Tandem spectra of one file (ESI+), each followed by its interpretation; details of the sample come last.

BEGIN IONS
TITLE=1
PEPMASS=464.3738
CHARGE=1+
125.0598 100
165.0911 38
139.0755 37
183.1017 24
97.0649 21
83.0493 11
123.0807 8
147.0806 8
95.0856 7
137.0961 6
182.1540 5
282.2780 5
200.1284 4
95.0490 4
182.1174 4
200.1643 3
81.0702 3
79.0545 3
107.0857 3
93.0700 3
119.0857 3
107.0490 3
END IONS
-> Ion formula probably C28H50NO4+. RT 692 s.
Fragment ions: 83.0493 C5H7O+; 95.0856 C7H11+; 97.0649 C6H9O+; 137.0961 C9H13O+; 147.0806 C10H11O+; 182.1540 C11H20NO+; 183.1017 C10H15O3+; 200.1284 C10H18NO3+

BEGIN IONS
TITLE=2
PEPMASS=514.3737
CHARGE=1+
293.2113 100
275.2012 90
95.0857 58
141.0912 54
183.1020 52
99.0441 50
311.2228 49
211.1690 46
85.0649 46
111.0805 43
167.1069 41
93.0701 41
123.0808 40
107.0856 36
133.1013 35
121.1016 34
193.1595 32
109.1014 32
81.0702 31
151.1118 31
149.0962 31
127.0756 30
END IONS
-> C28H52NO7+; most likely C28H48O7 as [M+NH4]+. No structure assigned. RT 659 s.
Fragment ions: 81.0702 C6H9+; 85.0649 C5H9O+; 93.0701 C7H9+; 95.0857 C7H11+; 99.0441 C5H7O2+; 107.0856 C8H11+; 109.1014 C8H13+; 111.0805 C7H11O+; 127.0756 C7H11O2+; 141.0912 C8H13O2+; 151.1118 C10H15O+; 167.1069 C10H15O2+; 183.1020 C10H15O3+; 193.1595 C13H21O+; 211.1690 C13H23O2+; 275.2012 C18H27O2+; 293.2113 C18H29O3+; 311.2228 C18H31O4+

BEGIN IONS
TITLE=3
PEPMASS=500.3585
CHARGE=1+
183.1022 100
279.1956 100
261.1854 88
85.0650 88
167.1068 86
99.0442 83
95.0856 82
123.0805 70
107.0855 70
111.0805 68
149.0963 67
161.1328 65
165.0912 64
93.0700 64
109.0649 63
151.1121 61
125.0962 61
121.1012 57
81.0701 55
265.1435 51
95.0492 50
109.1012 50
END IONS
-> C27H50NO7+; most likely C27H46O7 as [M+NH4]+. No structure assigned. RT 641 s.
Fragment ions: 81.0701 C6H9+; 85.0650 C5H9O+; 93.0700 C7H9+; 95.0492 C6H7O+; 95.0856 C7H11+; 99.0442 C5H7O2+; 107.0855 C8H11+; 109.0649 C7H9O+; 109.1012 C8H13+; 111.0805 C7H11O+; 125.0962 C8H13O+; 151.1121 C10H15O+; 161.1328 C12H17+; 167.1068 C10H15O2+; 183.1022 C10H15O3+; 261.1854 C17H25O2+; 265.1435 C15H21O4+; 279.1956 C17H27O3+

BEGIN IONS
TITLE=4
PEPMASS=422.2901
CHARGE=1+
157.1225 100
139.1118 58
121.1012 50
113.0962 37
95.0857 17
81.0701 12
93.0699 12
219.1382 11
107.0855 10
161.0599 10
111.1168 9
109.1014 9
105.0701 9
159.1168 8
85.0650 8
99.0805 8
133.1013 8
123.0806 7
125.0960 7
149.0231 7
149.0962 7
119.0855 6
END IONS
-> Composition C24H40NO5+; not identified further. RT 649 s.
Fragment ions: 81.0701 C6H9+; 85.0650 C5H9O+; 93.0699 C7H9+; 95.0857 C7H11+; 99.0805 C6H11O+; 105.0701 C8H9+; 107.0855 C8H11+; 109.1014 C8H13+; 111.1168 C8H15+; 113.0962 C7H13O+; 119.0855 C9H11+; 125.0960 C8H13O+; 139.1118 C9H15O+; 149.0231 C8H5O3+; 157.1225 C9H17O2+; 159.1168 C12H15+; 161.0599 C10H9O2+; 219.1382 C14H19O2+

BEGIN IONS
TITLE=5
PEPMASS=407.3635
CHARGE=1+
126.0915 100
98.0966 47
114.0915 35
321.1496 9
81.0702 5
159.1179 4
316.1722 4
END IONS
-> Composition C25H47N2O2+; not identified further. RT 703 s.
Fragment ions: 81.0702 C6H9+; 98.0966 C6H12N+; 114.0915 C6H12NO+; 126.0915 C7H12NO+; 159.1179 C12H15+

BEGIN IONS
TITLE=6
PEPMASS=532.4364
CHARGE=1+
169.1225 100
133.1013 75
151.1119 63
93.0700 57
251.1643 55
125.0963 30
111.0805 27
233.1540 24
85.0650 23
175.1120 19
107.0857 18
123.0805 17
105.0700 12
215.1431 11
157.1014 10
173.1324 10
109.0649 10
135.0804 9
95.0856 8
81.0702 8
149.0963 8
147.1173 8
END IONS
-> Composition C33H58NO4+; not identified further. RT 705 s.
Fragment ions: 81.0702 C6H9+; 85.0650 C5H9O+; 93.0700 C7H9+; 95.0856 C7H11+; 105.0700 C8H9+; 107.0857 C8H11+; 109.0649 C7H9O+; 111.0805 C7H11O+; 125.0963 C8H13O+; 147.1173 C11H15+; 151.1119 C10H15O+; 157.1014 C12H13+; 169.1225 C10H17O2+; 173.1324 C13H17+; 175.1120 C12H15O+; 215.1431 C15H19O+; 233.1540 C15H21O2+; 251.1643 C15H23O3+

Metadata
Source given for the study: environmental samples
Mass spectrometer: Q Exactive
Study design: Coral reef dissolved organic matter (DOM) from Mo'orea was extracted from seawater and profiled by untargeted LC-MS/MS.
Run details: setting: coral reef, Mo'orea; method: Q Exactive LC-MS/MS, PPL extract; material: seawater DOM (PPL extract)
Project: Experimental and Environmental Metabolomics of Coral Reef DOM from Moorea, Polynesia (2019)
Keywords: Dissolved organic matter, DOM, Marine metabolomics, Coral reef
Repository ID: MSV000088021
